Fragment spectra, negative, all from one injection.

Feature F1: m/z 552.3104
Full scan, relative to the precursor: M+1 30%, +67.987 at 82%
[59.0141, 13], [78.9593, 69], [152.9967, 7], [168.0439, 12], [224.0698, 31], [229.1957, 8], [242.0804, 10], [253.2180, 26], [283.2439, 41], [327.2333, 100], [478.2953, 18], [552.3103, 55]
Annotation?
Composition C29H47NO7P-; not identified further. Class: Glycerophospholipids. Estimated probability 0.97. RT 14.5 min. CE 40.
Assigned peaks: 59.0141 C2H3O2-; 78.9593 O3P-; 152.9967 C3H6O5P-; 168.0439 C4H11NO4P-; 224.0698 C7H15NO5P-; 242.0804 C7H17NO6P-; 253.2180 C16H29O2-; 283.2439 C21H31-; 327.2333 C22H31O2-; 552.3103 C29H47NO7P- (precursor)

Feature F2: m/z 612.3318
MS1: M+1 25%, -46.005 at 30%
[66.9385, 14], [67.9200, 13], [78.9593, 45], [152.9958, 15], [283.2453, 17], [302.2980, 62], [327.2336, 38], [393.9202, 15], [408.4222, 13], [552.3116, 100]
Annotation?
[M+HCOO]- of LPC 22:6, C30H50NO7P (rule-based lipid annotation). RT 14.5 min. CE 40.
Assigned peaks: 78.9593 O3P-; 152.9958 C3H6O5P-; 327.2336 C22H31O2-; 552.3116 C29H47NO7P- loss of C2H4O2

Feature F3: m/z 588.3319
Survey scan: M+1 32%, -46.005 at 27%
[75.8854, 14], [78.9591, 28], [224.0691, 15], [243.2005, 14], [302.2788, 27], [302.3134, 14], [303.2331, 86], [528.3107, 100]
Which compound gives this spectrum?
Lipid: LPC 20:4 (C28H50NO7P, [M+HCOO]-). RT 14.5 min. CE 40.
Assigned peaks: 78.9591 O3P-; 224.0691 C7H15NO5P-; 243.2005 C17H25N-•; 303.2331 C20H31O2-; 528.3107 C27H47NO7P- loss of C2H4O2

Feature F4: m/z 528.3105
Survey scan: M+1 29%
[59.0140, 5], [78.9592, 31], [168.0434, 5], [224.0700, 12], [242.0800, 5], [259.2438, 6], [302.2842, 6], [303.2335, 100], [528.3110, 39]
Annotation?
Composition C27H47NO7P-; not identified further. Class: Glycerophospholipids. Estimated probability 1.00. Co-elutes with F3, which gives this ion as a fragment: possibly formed in the source. RT 14.6 min. CE 40.
Assigned peaks: 59.0140 C2H3O2-; 78.9592 O3P-; 168.0434 C4H11NO4P-; 224.0700 C7H15NO5P-; 242.0800 C7H17NO6P-; 259.2438 C19H31-; 303.2335 C20H31O2-; 528.3110 C27H47NO7P- (precursor)

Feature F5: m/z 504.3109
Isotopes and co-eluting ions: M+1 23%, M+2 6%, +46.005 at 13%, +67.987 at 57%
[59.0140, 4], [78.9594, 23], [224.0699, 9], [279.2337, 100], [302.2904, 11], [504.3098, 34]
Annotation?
Composition C25H47NO7P-; not identified further. Class: Glycerophospholipids. Estimated probability 1.00. RT 14.6 min. CE 40.
Assigned peaks: 59.0140 C2H3O2-; 78.9594 O3P-; 224.0699 C7H15NO5P-; 279.2337 C18H31O2-; 504.3098 C25H47NO7P- (precursor)

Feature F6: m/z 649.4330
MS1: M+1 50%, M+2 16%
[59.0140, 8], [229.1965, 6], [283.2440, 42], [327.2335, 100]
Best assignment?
Best formula C37H62O9 as [M-H]-; not identified further. RT 14.6 min. CE 40.
Assigned peaks: 59.0140 C2H3O2-; 229.1965 C17H25-; 283.2440 C21H31-; 327.2335 C22H31O2-

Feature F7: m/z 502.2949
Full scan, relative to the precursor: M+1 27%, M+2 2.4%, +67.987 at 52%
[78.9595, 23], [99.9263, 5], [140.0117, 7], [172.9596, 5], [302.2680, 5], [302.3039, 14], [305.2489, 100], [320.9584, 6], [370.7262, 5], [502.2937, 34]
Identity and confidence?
Lipid: LPE 20:3 (C25H46NO7P, [M-H]-). RT 14.7 min. CE 40.
Assigned peaks: 78.9595 O3P-; 140.0117 C2H7NO4P-; 305.2489 C20H33O2-; 502.2937 C25H45NO7P- (precursor)

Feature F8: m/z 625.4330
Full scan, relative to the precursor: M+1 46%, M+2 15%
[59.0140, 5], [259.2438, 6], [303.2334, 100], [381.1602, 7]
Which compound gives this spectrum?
Ion C35H61O9-; neutral C35H62O9, RDBE 5; structure open. RT 14.7 min. CE 40.
Assigned peaks: 59.0140 C2H3O2-; 259.2438 C19H31-; 303.2334 C20H31O2-

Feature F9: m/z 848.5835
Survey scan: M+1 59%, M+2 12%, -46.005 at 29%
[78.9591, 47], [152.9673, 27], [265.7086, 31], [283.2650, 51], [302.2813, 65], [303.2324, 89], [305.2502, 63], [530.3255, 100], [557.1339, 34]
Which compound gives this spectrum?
Composition C48H83NO9P-; not identified further. This ion alone may not settle the call. Estimated probability 0.98. RT 14.8 min. CE 40.
Assigned peaks: 78.9591 O3P-; 283.2650 C18H35O2-; 305.2502 C20H33O2-; 530.3255 C27H49NO7P-

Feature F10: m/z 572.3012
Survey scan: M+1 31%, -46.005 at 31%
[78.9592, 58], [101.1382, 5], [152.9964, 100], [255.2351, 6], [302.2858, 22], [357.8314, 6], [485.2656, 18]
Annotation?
Composition C28H47NO9P-; not identified further. Class: Glycerophospholipids. Estimated probability 1.00. RT 14.8 min. CE 40.
Assigned peaks: 78.9592 O3P-; 152.9964 C3H6O5P-; 302.2858 C21H36N-

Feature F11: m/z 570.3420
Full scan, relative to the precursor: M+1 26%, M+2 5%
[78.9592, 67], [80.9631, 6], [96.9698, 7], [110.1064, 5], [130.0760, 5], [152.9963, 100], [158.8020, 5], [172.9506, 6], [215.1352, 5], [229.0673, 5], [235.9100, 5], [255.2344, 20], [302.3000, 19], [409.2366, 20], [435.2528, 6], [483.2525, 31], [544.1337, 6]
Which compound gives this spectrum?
Level 4: C26H53NO10P-. RT 14.8 min. CE 40.
Assigned peaks: 78.9592 O3P-; 96.9698 H2O4P-; 152.9963 C3H6O5P-; 172.9506 CH2O8P-; 229.0673 C17H9O-; 255.2344 C16H31O2-; 409.2366 C19H38O7P-; 435.2528 C21H40O7P-

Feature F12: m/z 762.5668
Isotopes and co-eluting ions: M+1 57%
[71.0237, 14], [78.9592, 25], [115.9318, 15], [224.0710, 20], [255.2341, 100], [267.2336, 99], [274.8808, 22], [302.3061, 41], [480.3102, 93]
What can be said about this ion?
Likely formula C40H80NO7P ([M+HCOO]-, ion C41H81NO9P-). Estimated probability 0.90. RT 14.8 min. CE 40.
Assigned peaks: 78.9592 O3P-; 255.2341 C16H31O2-; 267.2336 C17H31O2-; 480.3102 C23H47NO7P-

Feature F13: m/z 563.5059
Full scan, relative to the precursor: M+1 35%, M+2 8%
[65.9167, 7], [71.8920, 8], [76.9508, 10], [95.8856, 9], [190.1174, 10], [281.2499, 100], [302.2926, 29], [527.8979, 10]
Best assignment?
Composition C36H67O4-; not identified further. Estimated probability 0.93. RT 15.1 min. CE 40.
Assigned peaks: 281.2499 C18H33O2-

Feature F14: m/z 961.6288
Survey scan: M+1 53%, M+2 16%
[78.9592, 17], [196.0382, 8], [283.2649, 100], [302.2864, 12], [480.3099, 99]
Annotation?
Composition C46H95N2O14P2-; not identified further. Class: Glycerophospholipids. Estimated probability 0.91. RT 15.2 min. CE 40.
Assigned peaks: 78.9592 O3P-; 196.0382 C5H11NO5P-; 283.2649 C18H35O2-; 302.2864 C21H36N-; 480.3099 C23H47NO7P-

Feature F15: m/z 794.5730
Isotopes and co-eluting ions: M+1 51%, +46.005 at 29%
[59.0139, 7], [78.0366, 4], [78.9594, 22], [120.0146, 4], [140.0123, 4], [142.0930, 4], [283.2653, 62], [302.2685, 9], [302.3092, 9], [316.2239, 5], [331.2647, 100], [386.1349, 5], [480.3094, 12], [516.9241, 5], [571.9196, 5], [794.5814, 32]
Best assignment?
PE 18:0_22:4, C45H82NO8P, [M-H]-; phosphatidylethanolamine by its class-specific fragments. RT 15.2 min. CE 40.
Assigned peaks: 59.0139 C2H3O2-; 78.9594 O3P-; 140.0123 C2H7NO4P-; 283.2653 C18H35O2-; 331.2647 C22H35O2-; 480.3094 C23H47NO7P-; 794.5814 C45H81NO8P- (precursor)

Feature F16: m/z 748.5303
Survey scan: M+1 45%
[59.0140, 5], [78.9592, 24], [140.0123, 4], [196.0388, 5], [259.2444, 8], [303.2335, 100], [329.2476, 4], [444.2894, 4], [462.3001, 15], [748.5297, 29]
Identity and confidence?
Likely formula C43H76NO7P ([M-H]-, ion C43H75NO7P-). Class: Glycerophospholipids. Estimated probability 0.98. RT 15.2 min. CE 40.
Assigned peaks: 59.0140 C2H3O2-; 78.9592 O3P-; 140.0123 C2H7NO4P-; 196.0388 C5H11NO5P-; 259.2444 C19H31-; 303.2335 C20H31O2-; 444.2894 C23H43NO5P-; 462.3001 C23H45NO6P-; 748.5297 C43H75NO7P- (precursor)

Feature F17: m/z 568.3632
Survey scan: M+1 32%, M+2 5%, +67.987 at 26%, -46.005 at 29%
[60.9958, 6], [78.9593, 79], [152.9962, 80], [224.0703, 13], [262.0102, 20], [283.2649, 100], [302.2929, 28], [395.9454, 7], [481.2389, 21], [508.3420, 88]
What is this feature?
Fragments are those of a lysophosphatidylcholine. Mass fits LPC 18:0, C26H54NO7P, as [M+HCOO]-. RT 15.3 min. CE 40.
Assigned peaks: 78.9593 O3P-; 152.9962 C3H6O5P-; 224.0703 C7H15NO5P-; 283.2649 C18H35O2-; 508.3420 C25H51NO7P- loss of C2H4O2

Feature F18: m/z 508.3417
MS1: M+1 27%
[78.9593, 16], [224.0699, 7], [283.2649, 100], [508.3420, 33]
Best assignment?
Composition C25H51NO7P-; not identified further. Class: Glycerophospholipids. Estimated probability 1.00. RT 15.3 min. CE 40.
Assigned peaks: 78.9593 O3P-; 224.0699 C7H15NO5P-; 283.2649 C18H35O2-; 508.3420 C25H51NO7P- (precursor)

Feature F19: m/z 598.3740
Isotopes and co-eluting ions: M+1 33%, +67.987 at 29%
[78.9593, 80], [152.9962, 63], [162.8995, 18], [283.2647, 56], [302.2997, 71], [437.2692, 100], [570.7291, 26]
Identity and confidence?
Level 4: C28H57NO10P-. RT 15.3 min. CE 40.
Assigned peaks: 78.9593 O3P-; 152.9962 C3H6O5P-; 283.2647 C18H35O2-; 437.2692 C21H42O7P-

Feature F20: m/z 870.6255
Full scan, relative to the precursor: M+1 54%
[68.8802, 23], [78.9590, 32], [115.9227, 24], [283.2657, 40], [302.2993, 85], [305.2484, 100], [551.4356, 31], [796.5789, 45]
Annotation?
Likely formula C46H86NO8P ([M+CH3COO]-, ion C48H89NO10P-). Class: Glycerophospholipids. Estimated probability 0.90. RT 15.3 min. CE 40.
Assigned peaks: 78.9590 O3P-; 283.2657 C18H35O2-; 305.2484 C20H33O2-

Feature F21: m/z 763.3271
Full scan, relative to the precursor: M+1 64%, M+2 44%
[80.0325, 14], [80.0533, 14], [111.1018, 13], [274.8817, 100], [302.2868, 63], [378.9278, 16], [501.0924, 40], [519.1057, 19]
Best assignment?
No confident match or formula. RT 15.4 min. CE 40.

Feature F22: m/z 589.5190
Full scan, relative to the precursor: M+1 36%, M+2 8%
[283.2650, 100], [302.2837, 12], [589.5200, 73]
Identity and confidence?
Composition C36H70NaO4-; not identified further. This ion alone may not settle the call. Estimated probability 0.92. RT 15.5 min. CE 40.
Assigned peaks: 283.2650 C18H35O2-; 589.5200 C36H70NaO4- (precursor)

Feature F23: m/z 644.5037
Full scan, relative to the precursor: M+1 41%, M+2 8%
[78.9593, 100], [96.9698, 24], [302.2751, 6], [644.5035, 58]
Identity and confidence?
[M-H]- of CerP 36:1;O2, C36H72NO6P. Estimated probability 0.92. RT 15.9 min. CE 40.
Assigned peaks: 78.9593 O3P-; 96.9698 H2O4P-; 644.5035 C36H71NO6P- (precursor)

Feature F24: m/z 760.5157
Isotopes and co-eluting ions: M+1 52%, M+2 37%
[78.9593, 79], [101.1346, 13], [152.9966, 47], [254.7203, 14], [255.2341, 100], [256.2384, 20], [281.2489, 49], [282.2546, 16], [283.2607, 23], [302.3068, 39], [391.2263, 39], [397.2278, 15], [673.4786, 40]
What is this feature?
Likely formula C40H76NO10P ([M-H]-, ion C40H75NO10P-). Class: Glycerophospholipids. Estimated probability 0.96. RT 16.1 min. CE 40.
Assigned peaks: 78.9593 O3P-; 101.1346 C7H17-; 152.9966 C3H6O5P-; 255.2341 C16H31O2-; 281.2489 C18H33O2-; 302.3068 C18H40NO2-; 391.2263 C19H36O6P-; 397.2278 C24H31NO4-•

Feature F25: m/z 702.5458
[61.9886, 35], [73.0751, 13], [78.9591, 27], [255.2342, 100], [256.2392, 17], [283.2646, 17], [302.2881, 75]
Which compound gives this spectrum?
Composition C39H77NO7P-; not identified further. Class: Glycerophospholipids. Estimated probability 0.96. RT 16.1 min. CE 40.
Assigned peaks: 78.9591 O3P-; 255.2342 C16H31O2-; 283.2646 C18H35O2-

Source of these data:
MS platform: Thermo Q Exactive HF hybrid Orbitrap
Study design: Metabolomics of the anterior cingulate cortex of two autism mouse models (Shank3b knockout and FMR1 knockout) compared with their wild-type controls. The design has four mice per genotype plus pooled QC runs.
This injection: run type: pooled QC; chromatography: Reversed phase; Thermo Hypersil GOLD aQ (100 x 2.1mm,1.9um); material: Brain cortex
Data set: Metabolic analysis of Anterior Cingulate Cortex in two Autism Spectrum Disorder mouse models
